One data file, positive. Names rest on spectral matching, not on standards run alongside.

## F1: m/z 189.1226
83.0877 (3.5), 84.0796 (3.3), 85.0856 (5.4), 86.0956 (41.8) (C5H12N+ loss of C3H5NO3), 120.0833 (4.6), 132.1005 (75.1), 133.0994 (3.5), 141.9579 (3.6), 143.1176 (100.0) (C7H15N2O+ loss of CH2O2), 144.1225 (17.6), 149.0361 (3.3), 162.1107 (5.3), 163.9423 (4.6), 165.9856 (5.1), 169.0410 (8.6), 171.1148 (13.0), 184.0387 (2.6), 189.1235 (79.8) (C8H17N2O3+ precursor)
What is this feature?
[M+H]+ of Gly-Leu (C8H16N2O3); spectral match. CC(C)CC(NC(=O)CN)C(=O)O Regioisomers cannot be ruled out by MS2. Compound class: Carboxylic acids and derivatives. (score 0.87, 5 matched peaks). tR 63 s.

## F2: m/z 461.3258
95.0844 (17.2) (C7H11+), 105.0517 (15.6), 134.0972 (7.7), 145.1004 (28.4) (C11H13+), 147.1134 (13.5), 149.1302 (9.3), 159.1138 (19.5), 165.0894 (16.7), 175.1460 (7.7), 185.1335 (11.6), 199.1493 (21.2), 210.0371 (9.1), 227.1783 (11.9) (C17H23+), 229.1993 (7.7), 264.2374 (9.8), 309.2573 (39.1) (C23H33+ loss of C5H12O5), 310.2504 (7.9), 329.2286 (9.3), 337.2480 (19.3), 355.2613 (100.0) (C24H35O2+ loss of C4H10O3), 356.2676 (20.7), 357.2721 (7.7), 373.2722 (12.1) (C24H37O3+ loss of C4H8O2), 374.2708 (11.2), 421.2668 (8.6), 443.3170 (46.8) (C28H43O4+ loss of H2O), 459.3826 (8.4), 461.3290 (16.1) (C28H45O5+ precursor)
What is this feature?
Composition C28H45O5+; not identified further. Likely class: Steroids and steroid derivatives. (p = 1.00). tR 407 s.
Chance of each structure for C28H44O5 [M+H]+: CCOC(=O)C1CCC2(C)C(CCC3C2CC(=O)C2(C)C(C(C)CCC(=O)OC)CCC32)C1 14%; CC(CCC(=O)OCC=CCO)C1CCC2C3CCC4CC(O)CCC4(C)C3CC(=O)C12C 6%; CCOC(=O)CCC(C)C1CCC2C3CCC4CC(OC(C)=O)CCC4(C)C3CC(=O)C12C 4%; not listed 76%

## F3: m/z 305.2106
113.0602 (6.6) (C6H9O2+ loss of C13H20O), 123.0436 (6.9) (C7H7O2+ loss of C12H22O), 123.1170 (7.7) (C9H15+ loss of C10H14O3), 125.1000 (6.9), 149.0967 (100.0) (C10H13O+ loss of C9H16O2), 161.1229 (8.0), 187.1393 (7.5), 200.0168 (7.7), 204.9825 (8.9), 213.1675 (8.6), 218.2104 (6.0), 225.1519 (6.6), 227.1319 (8.0), 243.0799 (7.7), 260.2286 (6.3), 261.0994 (8.3), 264.1355 (7.7), 265.0525 (7.5), 267.1993 (10.9), 269.2089 (8.0), 275.1219 (6.6), 287.2049 (5.2), 290.2162 (8.6)
Identity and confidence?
Composition C19H29O3+; not identified further. (p = 0.91). tR 275 s.

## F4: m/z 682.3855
87.0440 (3.8) (C4H7O2+), 89.0599 (34.2) (C4H9O2+), 131.0685 (3.3), 133.0857 (41.0) (C6H13O3+), 134.0905 (2.6), 162.0656 (3.2), 177.1128 (16.8) (C8H17O4+), 221.1403 (4.0), 265.1741 (2.9), 270.1361 (3.1), 451.2156 (3.2), 459.2766 (3.0) (C20H43O11+), 481.2758 (3.3), 503.2304 (2.9), 503.3065 (54.5) (C22H47O12+ loss of C6H13NO5), 504.3054 (13.6), 505.3135 (3.6), 525.2910 (15.1), 526.2957 (5.7), 565.3039 (2.6) (C23H49O15+ loss of C5H11NO2), 569.2582 (2.6), 569.3127 (12.6) (C26H49O13+ loss of C2H11NO4), 570.3174 (3.3), 627.2683 (2.7), 663.2833 (12.1), 664.2770 (5.7), 680.3207 (5.9), 682.3848 (100.0) (C28H60NO17+ precursor)
Best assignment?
Likely formula C28H56O17 ([M+NH4]+, ion C28H60NO17+). (p = 0.91). tR 166 s.
Chance of each structure for C28H56O17 [M+NH4]+: OCCOCCOCCOCCOCCOCCOCCOCCOCCOCCOCCOC1OC(CO)C(O)C(O)C1O (in silico) 22%; not listed 78%

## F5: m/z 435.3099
113.0970 (8.0), 123.1157 (8.7) (C9H15+), 161.1312 (9.6) (C12H17+), 163.1120 (10.5) (C11H15O+), 171.1143 (7.6), 182.1106 (13.8), 200.1506 (9.3), 255.1791 (10.5), 258.1933 (8.7), 269.1897 (7.8), 289.1936 (7.3), 293.2054 (6.7), 297.2235 (8.9), 303.1796 (8.7), 304.2172 (8.0), 321.2436 (7.1) (C20H33O3+ loss of C6H10O2), 343.2256 (8.5), 345.2540 (8.5), 363.2723 (16.5), 381.2802 (38.2) (C26H37O2+ loss of 3 H2O), 399.2872 (100.0) (C26H39O3+ loss of 2 H2O), 400.2924 (20.7), 415.2934 (8.5), 415.3185 (8.2), 417.2967 (54.7) (C26H41O4+ loss of H2O), 418.3083 (24.9) (C26H42O4+•), 433.3543 (7.1), 435.3164 (10.9)
Identity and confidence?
Composition C26H43O5+; not identified further. (p = 0.97). tR 245 s.

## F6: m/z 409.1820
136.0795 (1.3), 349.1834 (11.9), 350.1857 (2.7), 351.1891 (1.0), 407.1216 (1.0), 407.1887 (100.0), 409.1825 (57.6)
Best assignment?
Not annotated. tR 155 s.

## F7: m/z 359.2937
93.0668 (5.5), 95.0846 (25.0) (C7H11+), 105.0362 (5.3), 107.0822 (5.7), 109.1004 (9.2) (C8H13+), 123.1192 (11.5), 135.1169 (10.6) (C10H15+), 136.1186 (7.2), 137.0963 (5.4) (C9H13O+), 137.1278 (5.9), 149.1313 (30.4) (C11H17+), 161.1333 (9.8), 163.0734 (5.0), 163.1455 (9.4), 181.1173 (6.1), 189.1626 (9.1) (C14H21+ loss of C10H18O2), 191.1783 (6.4) (C14H23+ loss of C10H16O2), 195.1365 (14.2) (C12H19O2+ loss of C12H20), 209.1529 (15.1) (C13H21O2+ loss of C11H18), 217.1900 (5.3), 235.1733 (5.1), 249.1855 (7.6) (C16H25O2+ loss of C8H14), 263.1998 (6.5) (C17H27O2+ loss of C7H12), 277.2205 (5.1), 323.2509 (6.2), 341.2832 (22.1) (C24H37O+ loss of H2O), 342.2861 (10.6), 359.2928 (100.0) (C24H39O2+ precursor)
Identity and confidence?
Composition C24H39O2+; not identified further. (p = 1.00). tR 370 s.

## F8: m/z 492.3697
89.0611 (1.1), 121.1024 (1.1), 128.0706 (12.0) (C6H10NO2+), 129.0705 (1.2), 133.0822 (1.6), 140.1075 (1.0), 147.1172 (1.6), 158.1053 (1.8), 159.1201 (1.6), 161.1340 (3.0), 173.1338 (1.7), 175.0999 (1.0), 178.1114 (1.2), 179.0410 (1.3), 267.1080 (1.1), 281.2242 (1.7), 354.2215 (1.2), 396.3258 (3.0), 397.3316 (1.6), 412.3183 (1.1), 413.3272 (1.3), 414.3387 (2.6), 429.1051 (1.1), 474.3577 (100.0) (C29H48NO4+ loss of H2O), 475.3615 (27.3), 476.3653 (7.3), 477.3589 (1.3), 492.3649 (9.3) (C29H50NO5+ precursor)
Annotation?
Likely formula C29H49NO5 ([M+H]+, ion C29H50NO5+). (p = 0.90). tR 223 s.

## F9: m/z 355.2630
95.0856 (2.7) (C7H11+), 105.0710 (2.3), 107.0866 (2.5), 121.1003 (3.9) (C9H13+), 133.1026 (4.2), 143.0886 (2.7), 145.1008 (22.6) (C11H13+), 147.1169 (6.8) (C11H15+), 149.1313 (11.7) (C11H17+), 157.1004 (2.4) (C12H13+ loss of C12H22O2), 159.1157 (4.7) (C12H15+ loss of C12H20O2), 171.1167 (4.7) (C13H15+ loss of C11H20O2), 177.1681 (3.9), 185.1317 (4.8) (C14H17+ loss of C10H18O2), 193.1181 (2.4), 199.1487 (10.7) (C15H19+ loss of C9H16O2), 201.1643 (4.4) (C15H21+ loss of C9H14O2), 213.1616 (6.6), 215.1768 (2.4), 227.1437 (2.4) (C16H19O+ loss of C8H16O), 227.1783 (3.9) (C17H23+ loss of C7H12O2), 245.1539 (2.3) (C16H21O2+ loss of C8H14), 259.1681 (2.7) (C17H23O2+ loss of C7H12), 309.2567 (44.4) (C23H33+ loss of CH2O2), 310.2565 (10.9), 337.2550 (9.9), 338.2611 (3.2), 355.2624 (100.0) (C24H35O2+ precursor)
Which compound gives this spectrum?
Composition C24H35O2+; not identified further. Likely class: Steroids and steroid derivatives. (p = 1.00). tR 306 s.

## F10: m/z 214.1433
83.0851 (16.1) (C6H11+ loss of C5H9NO3), 84.0894 (1.2), 126.0907 (100.0) (C7H12NO+ loss of C4H8O2), 127.0934 (4.0), 135.1174 (1.4), 178.1200 (1.5), 196.1327 (13.3) (C11H18NO2+ loss of H2O), 197.1235 (1.1), 214.1436 (94.7) (C11H20NO3+ precursor)
Which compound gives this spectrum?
Composition C11H20NO3+; not identified further. (p = 1.00). tR 171 s.

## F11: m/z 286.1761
86.0952 (18.3), 113.0806 (6.4), 116.0698 (100.0) (C5H10NO2+ loss of C8H14N2O2), 129.0988 (23.8), 132.1032 (20.2), 140.0787 (6.8), 143.1165 (44.2), 144.1299 (8.1), 147.1082 (6.2), 153.1242 (5.5), 155.0602 (7.8) (C10H7N2+ loss of C3H17NO4), 156.1118 (8.3) (C7H14N3O+ loss of C6H10O3), 171.1122 (55.0) (C8H15N2O2+ loss of C5H9NO2), 179.0370 (5.3), 183.0833 (7.0), 187.1151 (6.4), 193.1406 (6.2), 203.0500 (8.9), 205.0809 (5.5), 207.1154 (11.3), 213.1024 (7.0), 230.1455 (5.5), 240.1906 (5.9), 260.1964 (6.0), 265.0321 (5.7), 279.1121 (6.0), 284.1830 (5.3), 286.1732 (8.1) (C13H24N3O4+ precursor)
Annotation?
Likely formula C13H23N3O4 ([M+H]+, ion C13H24N3O4+). (p = 0.94). tR 146 s.
Chance of each structure for C13H23N3O4 [M+H]+: Gly-Leu-Pro, CC(C)CC(NC(=O)CN)C(=O)N1CCCC1C(=O)O 16%; Gly-Ile-Pro, CCC(C)C(NC(=O)CN)C(=O)N1CCCC1C(=O)O 9%; CC(C)CC(N)C(=O)NCC(=O)N1CCCC1C(=O)O 9%; Ile-Gly-Pro, CCC(C)C(N)C(=O)NCC(=O)N1CCCC1C(=O)O 8%; Ala-Val-Pro, CC(N)C(=O)NC(C(=O)N1CCCC1C(=O)O)C(C)C 8%; not listed 50%

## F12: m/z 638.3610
87.0443 (4.6) (C4H7O2+), 87.9398 (3.0), 89.0598 (23.4) (C4H9O2+), 117.0714 (3.0), 133.0854 (22.1) (C6H13O3+), 177.1119 (11.7) (C8H17O4+), 195.1214 (4.3) (C8H19O5+), 221.1373 (11.1) (C10H21O5+), 249.1668 (3.5), 272.1121 (4.4) (C12H18NO6+), 273.0033 (3.0), 293.1964 (3.1) (C14H29O6+), 331.2088 (3.0), 353.2208 (3.7), 361.1600 (3.0), 379.1152 (3.0), 411.0724 (3.1), 415.2610 (3.8), 459.2283 (6.5), 459.2795 (74.7) (C20H43O11+ loss of C6H13NO5), 460.2838 (10.1), 469.1718 (3.2), 481.2640 (6.9), 525.2679 (4.2), 526.2983 (6.5), 619.2559 (12.5), 635.2206 (3.0), 638.3595 (100.0) (C26H56NO16+ precursor)
Which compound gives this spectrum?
Likely formula C26H52O16 ([M+NH4]+, ion C26H56NO16+). Likely class: Organooxygen compounds. (p = 0.90). tR 160 s.
Chance of each structure for C26H52O16 [M+NH4]+: OCCOCCOCCOCCOCCOCCOCCOCCOCCOCCOC1OC(CO)C(O)C(O)C1O (in silico) 21%; not listed 79%

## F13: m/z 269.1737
86.0960 (3.7), 95.0831 (4.1), 97.0657 (5.4), 107.0861 (9.4) (C8H11+ loss of C7H14O4), 117.0694 (3.9) (C9H9+ loss of C6H16O4), 121.0663 (3.3), 123.0788 (3.5), 133.0999 (8.5) (C10H13+ loss of C5H12O4), 135.0807 (8.0) (C9H11O+ loss of C6H14O3), 135.1158 (3.7) (C10H15+ loss of C5H10O4), 145.1014 (5.3) (C11H13+ loss of C4H12O4), 149.1294 (4.1), 163.1143 (4.1), 175.1076 (5.4), 177.1701 (3.2), 179.1069 (12.0) (C11H15O2+ loss of C4H10O2), 187.1508 (3.3), 191.1418 (3.6) (C13H19O+ loss of C2H6O3), 195.1372 (3.6) (C12H19O2+ loss of C3H6O2), 203.1439 (4.3) (C14H19O+ loss of CH6O3), 205.1508 (4.9), 215.1412 (7.8) (C15H19O+ loss of 3 H2O), 221.1559 (4.0), 233.1526 (15.8) (C15H21O2+ loss of 2 H2O), 247.0890 (3.4), 251.1646 (17.7) (C15H23O3+ loss of H2O), 252.1680 (5.3), 269.1743 (100.0) (C15H25O4+ precursor)
What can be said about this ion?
The ion is best explained as C15H25O4+. tR 153 s.

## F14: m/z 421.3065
114.0901 (10.9) (C6H12NO+), 131.1181 (5.6) (C6H15N2O+), 147.0800 (3.5), 149.0949 (2.5), 151.0757 (3.2), 161.1324 (3.2), 167.0897 (2.6), 171.1369 (11.7) (C10H19O2+), 174.1079 (2.2), 175.0762 (4.2), 203.1457 (2.3), 205.1098 (2.2), 253.1688 (2.3), 255.1711 (2.7), 263.2014 (3.3), 273.1867 (6.1), 344.2537 (3.3), 361.2918 (2.7), 365.2850 (2.5), 383.2881 (4.6) (C21H39N2O4+ loss of C3H2), 398.2097 (2.2), 401.3007 (2.3), 403.2953 (100.0) (C24H39N2O3+ loss of H2O), 404.2975 (23.0), 414.1603 (4.7), 415.1639 (2.2), 419.3089 (2.5), 421.3047 (2.9) (C24H41N2O4+ precursor)
Best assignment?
Composition C24H41N2O4+; not identified further. (p = 0.95). tR 300 s.

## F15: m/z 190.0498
86.0960 (2.8), 120.0761 (4.9), 125.0975 (3.4), 127.0246 (4.3), 129.1006 (3.4), 142.0870 (2.8), 143.0682 (2.6), 143.1109 (3.4), 144.0439 (10.6) (C9H6NO+ loss of CH2O2), 144.1890 (2.1), 145.0637 (2.4), 153.1014 (3.5), 157.0834 (4.3), 161.0957 (3.1), 162.0555 (47.2) (C9H8NO2+ loss of CO), 162.9678 (3.0), 171.0623 (2.5), 175.1112 (2.9), 177.0973 (2.9), 184.9942 (3.1), 190.0495 (100.0) (C10H8NO3+ precursor)
Best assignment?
Likely formula C10H7NO3 ([M+H]+, ion C10H8NO3+). (p = 0.90). tR 129 s.
Chance of each structure for C10H7NO3 [M+H]+: Kynurenic acid, O=C(O)c1cc(=O)c2ccccc2[nH]1 19%; 8-hydroxy-2-quinolinecarboxylic acid, O=C(O)c1ccc2cccc(O)c2n1 8%; 8-hydroxy-2-methylquinoline-5,6-dione, Cc1ccc2c(n1)C(O)=CC(=O)C2=O 4%; not listed 69%

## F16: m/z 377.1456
91.0625 (1.5), 99.0413 (2.0), 119.0530 (1.0), 133.0861 (2.1), 145.0747 (1.1), 170.0686 (1.5), 172.0867 (10.0) (C10H10N3+), 173.0926 (2.4), 186.0992 (1.2), 198.0655 (3.1) (C11H8N3O+ loss of C6H13NO5), 199.0697 (1.6), 200.0805 (1.8) (C11H10N3O+ loss of C6H11NO5), 205.0914 (2.0), 214.1002 (1.4), 216.0819 (4.4), 228.1069 (1.0), 230.1248 (1.1), 233.1589 (1.0), 237.1411 (1.2), 243.0450 (1.1), 243.0872 (40.3), 244.0912 (6.8), 246.1017 (1.1), 257.1004 (1.1), 259.1578 (1.5), 263.1380 (1.2), 359.1323 (2.8) (C17H19N4O5+ loss of H2O), 377.1443 (100.0) (C17H21N4O6+ precursor)
Identity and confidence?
C17H20N4O6, [M+H]+: Riboflavin or an isomer (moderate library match). c12cc(C)c(C)cc1nc1c(=O)[nH]c(=O)nc-1n2CC(O)C(O)C(O)CO. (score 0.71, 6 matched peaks). tR 155 s.

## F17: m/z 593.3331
87.0471 (2.1), 89.0584 (2.6), 120.0797 (2.1), 122.1056 (2.0), 133.0998 (3.0), 145.0642 (2.0), 166.0908 (2.2), 173.1332 (2.2), 176.1048 (2.3), 180.1006 (29.3) (C10H14NO2+), 181.1072 (3.9), 214.1480 (3.8), 227.1154 (2.2), 254.1302 (2.0), 259.1429 (5.3) (C15H19N2O2+), 265.1664 (2.3), 273.1600 (7.7) (C16H21N2O2+), 299.1408 (16.0), 300.1416 (2.7), 301.1545 (100.0) (C17H21N2O3+), 302.1581 (22.6), 305.1880 (13.6), 470.2879 (2.0), 530.3159 (2.8), 590.6772 (2.7), 591.3279 (2.5), 591.3710 (4.3), 593.3290 (12.3) (C33H45N4O6+ precursor)
Annotation?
Likely formula C33H44N4O6 ([M+H]+, ion C33H45N4O6+). Likely class: Tetrapyrroles and derivatives. (p = 0.94). tR 360 s.
Chance of each structure for C33H44N4O6 [M+H]+: Urobilinogen, CCC1=C(C)C(Cc2[nH]c(Cc3[nH]c(CC4NC(=O)C(C)=C4CC)c(C)c3CCC(=O)O)c(CCC(=O)O)c2C)NC1=O 45%; not listed 55%

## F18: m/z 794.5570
147.1168 (2.8), 199.1472 (2.5), 213.1645 (1.8), 307.2416 (3.4), 309.2564 (1.6), 325.2527 (27.8) (C23H33O+), 326.2549 (6.4), 335.2365 (3.3), 353.2473 (10.1) (C24H33O2+), 354.2494 (2.5), 355.2633 (1.7), 371.2577 (65.5) (C24H35O3+), 372.2612 (15.5), 373.2686 (3.8), 389.2687 (41.6) (C24H37O4+), 390.2717 (10.6), 391.2810 (4.5) (C24H39O4+), 406.2942 (48.3) (C24H40NO4+), 407.2989 (14.4), 408.3040 (3.0), 411.2505 (100.0) (C26H35O4+), 412.2538 (8.4), 426.2542 (5.6), 426.7538 (2.8), 445.2271 (1.7), 602.3723 (3.2), 602.8765 (2.2), 603.3811 (1.9)
Annotation?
Composition C48H76NO8+; not identified further. Another ion of the same compound would help confirm this. (p = 0.91). tR 311 s.

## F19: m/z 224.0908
81.0683 (3.2), 84.0778 (2.1), 86.0945 (4.4), 89.0587 (6.5) (C4H9O2+ loss of C7H5NO2), 91.0540 (2.6), 104.0380 (2.7), 110.0767 (2.4), 117.0891 (2.2), 118.0936 (2.0), 120.0845 (2.9), 121.0635 (2.7), 122.0601 (21.5) (C7H8NO+ loss of C4H6O3), 133.0898 (3.6), 136.0760 (2.0), 146.0624 (3.5), 156.0759 (2.2), 163.1255 (2.0), 164.0697 (100.0) (C9H10NO2+ loss of C2H4O2), 165.0710 (5.2), 177.1083 (4.3), 179.1152 (2.0), 182.0803 (34.8) (C9H12NO3+ loss of C2H2O), 188.0756 (2.5), 189.0790 (3.3), 190.9527 (2.9), 206.0805 (10.3) (C11H12NO3+ loss of H2O), 207.1329 (2.2), 224.0919 (26.4) (C11H14NO4+ precursor)
Annotation?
Likely formula C11H13NO4 ([M+H]+, ion C11H14NO4+). Likely class: Phenylpropanoic acids. (p = 0.95). tR 152 s.
Chance of each structure for C11H13NO4 [M+H]+: 3-(3-acetamido-4-hydroxyphenyl)propanoic acid, CC(=O)Nc1cc(CCC(=O)O)ccc1O 26%; not listed 74%

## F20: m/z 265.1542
86.0948 (5.5), 104.1068 (5.5) (C5H14NO+ loss of C9H7NO2), 110.0695 (5.5), 116.0689 (10.3), 117.0706 (5.3) (C9H9+ loss of C5H12N2O3), 120.0806 (100.0) (C8H10N+ loss of C6H11NO3), 121.0832 (18.0), 122.0900 (8.1), 126.9981 (7.3), 129.1046 (7.3), 130.0616 (5.5), 144.0470 (7.3), 157.1370 (7.3), 161.1083 (7.3), 183.0758 (12.5) (C8H11N2O3+ loss of C6H10), 187.1066 (6.6) (C8H15N2O3+ loss of C6H6), 190.0056 (5.7), 195.0544 (5.5), 207.1221 (6.4), 215.1325 (7.0), 218.0763 (8.6), 219.1482 (10.3) (C13H19N2O+ loss of CH2O2), 224.0206 (6.6), 236.1807 (5.5), 242.9968 (5.7), 244.1104 (8.3), 255.1049 (6.4), 265.1539 (28.1) (C14H21N2O3+ precursor)
Annotation?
Likely formula C14H20N2O3 ([M+H]+, ion C14H21N2O3+). Likely class: Carboxylic acids and derivatives. (p = 0.90). tR 142 s.
Chance of each structure for C14H20N2O3 [M+H]+: Phenylalanylvaline, CC(C)C(NC(=O)C(N)Cc1ccccc1)C(=O)O 22%; not listed 78%

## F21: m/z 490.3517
86.0951 (3.0), 89.0578 (2.3), 100.0771 (3.7), 114.0925 (2.1), 121.0988 (2.4), 128.0698 (4.1) (C6H10NO2+), 129.0791 (3.1), 155.0852 (2.3), 159.1139 (2.7), 212.1327 (2.4), 257.1902 (3.8), 258.0805 (2.1), 284.1042 (2.1), 388.2768 (3.5), 389.2970 (2.2), 392.2932 (6.1) (C27H38NO+ loss of C2H10O4), 396.0863 (2.2), 410.3033 (3.3), 414.3379 (2.4), 471.3112 (2.5), 472.3412 (100.0) (C29H46NO4+ loss of H2O), 472.7939 (2.4), 473.3484 (28.5) (C29H47NO4+•), 474.3501 (7.6), 487.3308 (3.1), 487.3817 (3.5), 488.3313 (3.2), 490.3557 (14.9) (C29H48NO5+ precursor)
Annotation?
Tentative composition C29H48NO5+. (p = 0.79). tR 238 s.

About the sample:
Organism: Homo sapiens
Instrument: maXis
Study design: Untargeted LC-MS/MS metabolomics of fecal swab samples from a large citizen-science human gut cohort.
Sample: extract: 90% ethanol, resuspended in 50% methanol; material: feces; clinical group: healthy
Title: AmericanGut3K dataset
Tags: Fecal
